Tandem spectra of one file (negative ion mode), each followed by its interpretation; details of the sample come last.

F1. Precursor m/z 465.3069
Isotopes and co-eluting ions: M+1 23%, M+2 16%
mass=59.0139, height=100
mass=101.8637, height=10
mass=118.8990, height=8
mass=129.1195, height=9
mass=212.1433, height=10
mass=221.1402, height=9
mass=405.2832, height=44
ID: Unknown. Retention time: 20.8 min. Collision energy 30.

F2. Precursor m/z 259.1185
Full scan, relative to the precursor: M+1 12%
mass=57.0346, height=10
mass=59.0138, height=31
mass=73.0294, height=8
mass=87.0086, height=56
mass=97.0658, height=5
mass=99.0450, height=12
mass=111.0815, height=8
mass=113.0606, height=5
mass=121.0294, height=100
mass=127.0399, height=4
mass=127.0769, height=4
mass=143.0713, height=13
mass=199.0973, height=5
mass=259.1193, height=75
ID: Ion formula C12H19O6-; adduct and structure open. (p = 0.97). Retention time: 20.8 min. Collision energy 30.
Peak assignments: m/z 57.0346 C3H5O-; m/z 59.0138 C2H3O2-; m/z 73.0294 C3H5O2-; m/z 87.0086 C3H3O3-; m/z 97.0658 C6H9O-; m/z 99.0450 C5H7O2-; m/z 111.0815 C7H11O-; m/z 113.0606 C6H9O2-; m/z 121.0294 C7H5O2-; m/z 127.0399 C6H7O3-; m/z 127.0769 C7H11O2-; m/z 143.0713 C7H11O3-; m/z 199.0973 C10H15O4- (C2H4O2 lost); m/z 259.1193 precursor

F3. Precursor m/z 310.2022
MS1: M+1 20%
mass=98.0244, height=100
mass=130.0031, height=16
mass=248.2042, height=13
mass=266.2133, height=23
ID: Ion formula C17H28NO4-; adduct and structure open. (p = 0.91). Retention time: 20.8 min. Collision energy 30.
Peak assignments: m/z 98.0244 C4H4NO2-; m/z 266.2133 C16H28NO2- (CO2 lost)

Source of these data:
Sample origin: Caenorhabditis elegans
MS platform: Thermo Orbitrap ID-X Tribrid
Method: negative mode lipidomics, C18
Medium: NGM plates with OP50, 51 mM NaCl
Genotype: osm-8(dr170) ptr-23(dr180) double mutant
Material: whole worms (day 1 adults)
Time: day 1 adult
Run details: sample source: C.Elegans tissue
Title: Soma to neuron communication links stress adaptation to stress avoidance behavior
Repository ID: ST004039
